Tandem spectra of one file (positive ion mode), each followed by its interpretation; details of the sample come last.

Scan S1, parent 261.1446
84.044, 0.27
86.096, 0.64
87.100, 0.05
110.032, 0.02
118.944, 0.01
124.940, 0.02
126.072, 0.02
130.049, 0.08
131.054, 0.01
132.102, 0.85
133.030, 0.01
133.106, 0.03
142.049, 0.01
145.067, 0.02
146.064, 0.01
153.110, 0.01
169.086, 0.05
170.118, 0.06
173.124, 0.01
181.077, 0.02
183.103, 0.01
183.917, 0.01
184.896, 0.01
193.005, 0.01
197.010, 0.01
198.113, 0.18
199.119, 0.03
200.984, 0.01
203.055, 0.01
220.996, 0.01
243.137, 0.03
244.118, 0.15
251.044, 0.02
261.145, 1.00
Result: Level 2: gamma-Glutamylleucine | C11H20N2O5 | [M+H]+ | C(C(C)C)C(N=C(O)CCC(N)C(=O)O)C(=O)O No standard was run, so an isomer is possible. Class: Organic acids and derivatives > Carboxylic acids and derivatives. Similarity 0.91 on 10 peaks. It comes off at 1.5 min.
Assigned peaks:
- 84.044 = C4H6NO+
- 86.096 = C5H12N+
- 130.049 = C5H8NO3+
- 132.102 = C6H14NO2+
- 142.049 = C6H8NO3+
- 169.086 = C9H13O3+ loss of C2H8N2O2
- 170.118 = C9H16NO2+ loss of C2H5NO3
- 198.113 = C10H16NO3+ loss of CH5NO2
- 244.118 = C11H18NO5+ loss of NH3
- 261.145 = C11H21N2O5+ (precursor)

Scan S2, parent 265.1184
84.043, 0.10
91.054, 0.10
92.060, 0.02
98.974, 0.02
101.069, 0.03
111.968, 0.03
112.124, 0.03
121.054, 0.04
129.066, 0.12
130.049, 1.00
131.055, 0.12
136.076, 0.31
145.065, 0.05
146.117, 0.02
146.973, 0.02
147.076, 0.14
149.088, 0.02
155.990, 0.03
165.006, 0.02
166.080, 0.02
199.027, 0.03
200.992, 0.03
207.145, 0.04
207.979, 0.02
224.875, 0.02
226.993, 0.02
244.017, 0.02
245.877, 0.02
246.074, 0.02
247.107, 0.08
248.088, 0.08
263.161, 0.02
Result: Phenylacetylglutamine, NC(=O)CCC(NC(=O)Cc1ccccc1)C(=O)O; C13H16N2O4, [M+H]+. No standard was run. It comes off at 1.7 min.
Chance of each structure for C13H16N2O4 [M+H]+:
- 0.92 Phenylacetylglutamine, NC(=O)CCC(NC(=O)Cc1ccccc1)C(=O)O
- 0.08 not listed
Assigned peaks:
- 91.054 = C7H7+ benzyl/tropylium
- 129.066 = C5H9N2O2+
- 130.049 = C5H8NO3+ (piece *C(CCC(N)=O)C(=O)O)
- 136.076 = C8H10NO+ (piece *NC(=O)Cc1ccccc1)
- 145.065 = C10H9O+
- 147.076 = C5H11N2O3+ (piece *NC(CCC(N)=O)C(=O)O)
- 247.107 = C13H15N2O3+ loss of H2O

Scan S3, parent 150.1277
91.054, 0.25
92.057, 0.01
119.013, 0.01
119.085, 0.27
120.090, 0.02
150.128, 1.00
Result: Ion formula C10H16N+; adduct and structure open. Class: Benzene and substituted derivatives. It comes off at 1.7 min.
Assigned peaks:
- 91.054 = C7H7+ loss of C3H9N
- 119.085 = C9H11+ loss of CH5N
- 150.128 = C10H16N+ (precursor)

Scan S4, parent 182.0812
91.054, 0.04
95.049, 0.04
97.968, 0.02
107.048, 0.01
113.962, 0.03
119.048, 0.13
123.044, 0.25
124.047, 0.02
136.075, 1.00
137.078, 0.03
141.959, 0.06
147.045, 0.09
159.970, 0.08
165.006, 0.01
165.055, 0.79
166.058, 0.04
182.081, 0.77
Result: [M+H]+ of Tyrosine (C9H11NO3); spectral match. NC(Cc1ccc(O)cc1)C(=O)O. Belongs to Carboxylic acids and derivatives. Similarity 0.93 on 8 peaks. It comes off at 0.5 min.
Assigned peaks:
- 91.054 = C7H7+ loss of C2H5NO3
- 95.049 = C6H7O+ loss of C3H5NO2
- 123.044 = C7H7O2+ loss of C2H5NO
- 136.075 = C8H10NO+ loss of CH2O2
- 165.055 = C9H9O3+ loss of NH3
- 182.081 = C9H12NO3+ (precursor)

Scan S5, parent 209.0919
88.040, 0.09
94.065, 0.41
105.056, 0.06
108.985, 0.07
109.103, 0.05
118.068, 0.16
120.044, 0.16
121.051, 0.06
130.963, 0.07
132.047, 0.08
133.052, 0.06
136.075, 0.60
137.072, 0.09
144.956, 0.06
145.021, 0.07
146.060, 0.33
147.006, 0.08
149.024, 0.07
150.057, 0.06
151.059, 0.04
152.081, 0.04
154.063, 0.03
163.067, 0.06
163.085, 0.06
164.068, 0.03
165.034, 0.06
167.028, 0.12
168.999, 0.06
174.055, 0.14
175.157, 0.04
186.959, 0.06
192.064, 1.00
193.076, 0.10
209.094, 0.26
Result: Kynurenine, Nc1ccccc1C(=O)CC(N)C(=O)O; C10H12N2O3, [M+H]+. No standard was run. It comes off at 1.0 min.
Chance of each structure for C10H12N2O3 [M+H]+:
- 0.92 Kynurenine, Nc1ccccc1C(=O)CC(N)C(=O)O
- 0.08 not listed
Assigned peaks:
- 94.065 = C6H8N+ (piece *c1ccccc1N)
- 120.044 = C7H6NO+ (piece *C(=O)c1ccccc1N)
- 136.075 = C8H10NO+ (piece *CC(=O)c1ccccc1N)
- 146.060 = C9H8NO+ loss of CH5NO2
- 174.055 = C10H8NO2+ loss of H2O + NH3
- 192.064 = C10H10NO3+ loss of NH3
- 209.094 = C10H13N2O3+ (precursor)

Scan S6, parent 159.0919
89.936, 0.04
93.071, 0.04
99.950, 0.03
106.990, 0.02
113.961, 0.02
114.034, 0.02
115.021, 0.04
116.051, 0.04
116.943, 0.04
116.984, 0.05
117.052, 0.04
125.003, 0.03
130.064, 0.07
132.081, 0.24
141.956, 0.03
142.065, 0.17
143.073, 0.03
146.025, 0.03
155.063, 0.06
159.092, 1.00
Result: Likely formula C10H10N2 ([M+H]+, ion C10H11N2+). It comes off at 1.4 min.
Chance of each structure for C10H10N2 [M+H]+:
- 0.08 1-methylidene-2H-isoquinolin-6-amine, C=C1NC=Cc2cc(N)ccc21
- 0.06 1,5-Naphthalenediamine, Nc1cccc2c(N)cccc12
- 0.05 1,8-Diaminonaphthalene, Nc1cccc2cccc(N)c12
- 0.81 not listed
Assigned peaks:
- 130.064 = C9H8N+ loss of CH3N
- 132.081 = C9H10N+ loss of HCN
- 142.065 = C10H8N+ loss of NH3
- 143.073 = C10H9N+•
- 159.092 = C10H11N2+ (precursor)

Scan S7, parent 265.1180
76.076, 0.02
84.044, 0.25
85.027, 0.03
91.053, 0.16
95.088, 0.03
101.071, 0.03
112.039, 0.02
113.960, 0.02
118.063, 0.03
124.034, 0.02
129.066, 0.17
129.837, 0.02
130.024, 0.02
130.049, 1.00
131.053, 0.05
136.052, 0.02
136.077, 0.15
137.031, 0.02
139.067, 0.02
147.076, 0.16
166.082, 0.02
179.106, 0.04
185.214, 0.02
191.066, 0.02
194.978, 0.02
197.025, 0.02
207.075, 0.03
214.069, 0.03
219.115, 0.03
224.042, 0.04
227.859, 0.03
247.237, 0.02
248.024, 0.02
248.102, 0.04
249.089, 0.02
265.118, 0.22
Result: Phenylacetylglutamine, NC(=O)CCC(NC(=O)Cc1ccccc1)C(=O)O; C13H16N2O4, [M+H]+. No standard was run. Class: Carboxylic acids and derivatives. It comes off at 1.7 min.
Chance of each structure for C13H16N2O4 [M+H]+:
- 0.92 Phenylacetylglutamine, NC(=O)CCC(NC(=O)Cc1ccccc1)C(=O)O
- 0.08 not listed
Assigned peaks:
- 84.044 = C4H6NO+
- 129.066 = C5H9N2O2+
- 130.049 = C5H8NO3+ (piece *C(CCC(N)=O)C(=O)O)
- 147.076 = C5H11N2O3+ (piece *NC(CCC(N)=O)C(=O)O)
- 179.106 = C11H15O2+ loss of C2H2N2O2
- 265.118 = C13H17N2O4+ (precursor)

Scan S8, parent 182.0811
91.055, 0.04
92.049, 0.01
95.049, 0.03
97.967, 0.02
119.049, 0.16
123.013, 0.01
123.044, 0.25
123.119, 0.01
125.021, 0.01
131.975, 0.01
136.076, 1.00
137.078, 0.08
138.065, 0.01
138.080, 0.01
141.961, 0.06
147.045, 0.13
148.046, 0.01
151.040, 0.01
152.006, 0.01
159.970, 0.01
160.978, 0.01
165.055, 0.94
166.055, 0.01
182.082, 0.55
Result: [M+H]+ of Tyrosine (C9H11NO3); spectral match. NC(Cc1ccc(O)cc1)C(=O)O. Class: Organic acids and derivatives / Carboxylic acids and derivatives. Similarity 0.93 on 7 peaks. It comes off at 0.3 min.
Assigned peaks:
- 119.049 = C8H7O+ loss of CH5NO2
- 123.044 = C7H7O2+ loss of C2H5NO
- 136.076 = C8H10NO+ loss of CH2O2
- 147.045 = C9H7O2+ loss of H2O + NH3
- 165.055 = C9H9O3+ loss of NH3
- 182.082 = C9H12NO3+ (precursor)

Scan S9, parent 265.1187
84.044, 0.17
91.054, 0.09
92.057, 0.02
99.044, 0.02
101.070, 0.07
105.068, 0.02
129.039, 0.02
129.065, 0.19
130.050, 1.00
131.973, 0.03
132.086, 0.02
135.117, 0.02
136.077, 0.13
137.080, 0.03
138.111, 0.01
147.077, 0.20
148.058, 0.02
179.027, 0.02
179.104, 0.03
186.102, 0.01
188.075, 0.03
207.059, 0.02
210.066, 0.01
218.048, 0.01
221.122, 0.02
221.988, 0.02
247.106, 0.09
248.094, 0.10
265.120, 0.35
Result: Putatively Phenylacetylglutamine (C13H16N2O4, [M+H]+): NC(=O)CCC(NC(=O)Cc1ccccc1)C(=O)O. Class: Organic acids and derivatives > Carboxylic acids and derivatives. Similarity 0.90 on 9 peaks. It comes off at 1.8 min.
Assigned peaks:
- 84.044 = C4H6NO+
- 91.054 = C7H7+ benzyl/tropylium
- 129.065 = C5H9N2O2+
- 130.050 = C5H8NO3+ (piece *C(CCC(N)=O)C(=O)O)
- 247.106 = C13H15N2O3+ loss of H2O
- 265.120 = C13H17N2O4+ (precursor)

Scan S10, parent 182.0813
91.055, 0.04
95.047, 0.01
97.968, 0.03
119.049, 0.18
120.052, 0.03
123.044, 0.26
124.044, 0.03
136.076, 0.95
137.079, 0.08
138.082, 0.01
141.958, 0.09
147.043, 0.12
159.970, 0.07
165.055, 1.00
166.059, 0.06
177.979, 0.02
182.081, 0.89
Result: Neutral formula C9H11NO3 ([M+H]+); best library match Tyrosine, SMILES NC(Cc1ccc(O)cc1)C(=O)O. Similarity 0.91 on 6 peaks. It comes off at 0.5 min.
Assigned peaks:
- 119.049 = C8H7O+ loss of CH5NO2
- 123.044 = C7H7O2+ loss of C2H5NO
- 136.076 = C8H10NO+ loss of CH2O2
- 147.043 = C9H7O2+ loss of H2O + NH3
- 165.055 = C9H9O3+ loss of NH3
- 182.081 = C9H12NO3+ (precursor)

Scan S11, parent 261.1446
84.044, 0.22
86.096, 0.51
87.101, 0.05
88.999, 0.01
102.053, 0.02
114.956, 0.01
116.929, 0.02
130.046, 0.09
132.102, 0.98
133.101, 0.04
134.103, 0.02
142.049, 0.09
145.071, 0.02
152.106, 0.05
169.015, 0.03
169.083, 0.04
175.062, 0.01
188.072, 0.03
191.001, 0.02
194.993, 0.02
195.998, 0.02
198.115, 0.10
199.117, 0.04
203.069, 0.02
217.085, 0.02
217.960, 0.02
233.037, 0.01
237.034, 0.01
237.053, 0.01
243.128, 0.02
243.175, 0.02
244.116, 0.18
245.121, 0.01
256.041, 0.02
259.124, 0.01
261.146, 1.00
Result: [M+H]+ of gamma-Glutamylleucine (C11H20N2O5); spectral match. CC(C)CC(N=C(O)CCC(N)C(=O)O)C(=O)O Stereochemistry is not determined. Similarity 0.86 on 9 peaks. It comes off at 1.5 min.
Assigned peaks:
- 84.044 = C4H6NO+
- 86.096 = C5H12N+
- 132.102 = C6H14NO2+
- 142.049 = C6H8NO3+
- 152.106 = C9H14NO+
- 261.146 = C11H21N2O5+ (precursor)

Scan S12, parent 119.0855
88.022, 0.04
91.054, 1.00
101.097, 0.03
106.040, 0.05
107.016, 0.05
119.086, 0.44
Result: Ion formula C9H11+; adduct and structure open. May be an in-source fragment. It comes off at 1.7 min.
Assigned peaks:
- 91.054 = C7H7+ loss of C2H4
- 119.086 = C9H11+ (precursor)

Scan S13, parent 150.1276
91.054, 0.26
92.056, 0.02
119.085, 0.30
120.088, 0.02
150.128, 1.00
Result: Ion formula C10H16N+; adduct and structure open. Class: Benzene and substituted derivatives. It comes off at 1.7 min.
Assigned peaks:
- 91.054 = C7H7+ loss of C3H9N
- 119.085 = C9H11+ loss of CH5N
- 150.128 = C10H16N+ (precursor)

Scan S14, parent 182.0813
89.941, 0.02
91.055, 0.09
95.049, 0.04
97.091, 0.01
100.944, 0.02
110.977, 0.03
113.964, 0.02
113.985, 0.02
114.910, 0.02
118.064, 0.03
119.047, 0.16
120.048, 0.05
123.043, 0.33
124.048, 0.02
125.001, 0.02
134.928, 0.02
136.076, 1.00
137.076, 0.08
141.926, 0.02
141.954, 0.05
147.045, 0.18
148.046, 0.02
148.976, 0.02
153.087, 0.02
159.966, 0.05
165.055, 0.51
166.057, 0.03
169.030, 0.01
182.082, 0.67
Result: Tyrosine, C9H11NO3, [M+H]+, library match (level 2). SMILES NC(Cc1ccc(O)cc1)C(=O)O. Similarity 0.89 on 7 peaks. It comes off at 0.4 min.
Assigned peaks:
- 91.055 = C7H7+ loss of C2H5NO3
- 95.049 = C6H7O+ loss of C3H5NO2
- 123.043 = C7H7O2+ loss of C2H5NO
- 136.076 = C8H10NO+ loss of CH2O2
- 165.055 = C9H9O3+ loss of NH3
- 182.082 = C9H12NO3+ (precursor)

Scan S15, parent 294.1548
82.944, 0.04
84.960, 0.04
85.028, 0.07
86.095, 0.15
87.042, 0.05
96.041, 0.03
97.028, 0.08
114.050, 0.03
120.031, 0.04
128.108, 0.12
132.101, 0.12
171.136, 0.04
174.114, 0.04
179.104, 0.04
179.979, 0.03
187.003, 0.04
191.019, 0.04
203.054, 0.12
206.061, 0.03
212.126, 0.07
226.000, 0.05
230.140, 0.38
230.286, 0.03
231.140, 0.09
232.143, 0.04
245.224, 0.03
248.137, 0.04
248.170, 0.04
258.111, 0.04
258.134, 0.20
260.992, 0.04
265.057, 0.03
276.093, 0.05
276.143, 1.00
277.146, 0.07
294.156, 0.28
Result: Likely formula C12H23NO7 ([M+H]+, ion C12H24NO7+). It comes off at 0.4 min.
Assigned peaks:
- 85.028 = C4H5O2+
- 97.028 = C5H5O2+
- 132.101 = C6H14NO2+
- 276.143 = C12H22NO6+ loss of H2O
- 294.156 = C12H24NO7+ (precursor)

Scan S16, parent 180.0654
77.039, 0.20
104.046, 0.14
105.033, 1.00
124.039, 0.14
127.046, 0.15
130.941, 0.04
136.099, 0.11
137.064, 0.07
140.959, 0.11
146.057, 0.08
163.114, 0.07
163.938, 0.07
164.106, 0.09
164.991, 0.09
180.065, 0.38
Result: Likely formula C9H9NO3 ([M+H]+, ion C9H10NO3+). It comes off at 1.7 min.
Chance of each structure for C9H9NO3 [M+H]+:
- 0.33 Hippuric acid, O=C(O)CNC(=O)c1ccccc1
- 0.04 O=C(O)CNC=C1C=CC=CC1=O
- 0.63 not listed
Assigned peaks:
- 77.039 = C6H5+
- 105.033 = C7H5O+ loss of C2H5NO2
- 124.039 = C6H6NO2+ loss of C3H4O
- 180.065 = C9H10NO3+ (precursor)

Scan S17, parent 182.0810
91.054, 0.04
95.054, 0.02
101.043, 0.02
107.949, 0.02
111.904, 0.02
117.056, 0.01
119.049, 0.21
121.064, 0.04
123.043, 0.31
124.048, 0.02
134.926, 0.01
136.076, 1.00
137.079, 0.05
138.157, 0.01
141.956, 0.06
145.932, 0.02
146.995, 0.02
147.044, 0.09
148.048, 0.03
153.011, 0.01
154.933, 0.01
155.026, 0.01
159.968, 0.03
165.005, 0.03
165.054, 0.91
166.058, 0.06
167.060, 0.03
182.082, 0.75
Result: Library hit: Tyrosine; C9H11NO3; [M+H]+; NC(Cc1ccc(O)cc1)C(=O)O. (Organic acids and derivatives > Carboxylic acids and derivatives). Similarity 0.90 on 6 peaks. It comes off at 0.3 min.
Assigned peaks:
- 91.054 = C7H7+ loss of C2H5NO3
- 119.049 = C8H7O+ loss of CH5NO2
- 121.064 = C8H9O+ loss of CH3NO2
- 123.043 = C7H7O2+ loss of C2H5NO
- 136.076 = C8H10NO+ loss of CH2O2
- 147.044 = C9H7O2+ loss of H2O + NH3
- 165.054 = C9H9O3+ loss of NH3
- 182.082 = C9H12NO3+ (precursor)

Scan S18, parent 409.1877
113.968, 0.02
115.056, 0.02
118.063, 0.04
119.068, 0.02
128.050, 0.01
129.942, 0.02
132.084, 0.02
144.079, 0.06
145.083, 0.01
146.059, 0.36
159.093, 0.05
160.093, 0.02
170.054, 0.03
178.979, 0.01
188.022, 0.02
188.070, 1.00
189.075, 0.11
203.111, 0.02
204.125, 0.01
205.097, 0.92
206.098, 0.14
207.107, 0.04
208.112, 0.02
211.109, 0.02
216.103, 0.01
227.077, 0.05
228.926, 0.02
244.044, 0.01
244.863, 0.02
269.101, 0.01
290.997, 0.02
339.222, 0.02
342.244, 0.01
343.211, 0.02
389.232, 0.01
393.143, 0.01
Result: Ion formula C22H25N4O4+; adduct and structure open. It comes off at 1.4 min.
Assigned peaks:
- 144.079 = C10H10N+
- 146.059 = C9H8NO+
- 188.070 = C11H10NO2+
- 205.097 = C11H13N2O2+
- 227.077 = C8H11N4O4+

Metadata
Species: Homo sapiens
Mass spectrometer: maXis 4G
Study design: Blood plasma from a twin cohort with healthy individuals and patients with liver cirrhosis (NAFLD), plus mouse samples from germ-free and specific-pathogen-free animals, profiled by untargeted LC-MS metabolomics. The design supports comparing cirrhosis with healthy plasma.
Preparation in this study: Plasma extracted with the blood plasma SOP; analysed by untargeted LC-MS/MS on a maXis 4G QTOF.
This injection: material: blood plasma; clinical group: liver cirrhosis
Title: Nobel twin study blood plasma
Repository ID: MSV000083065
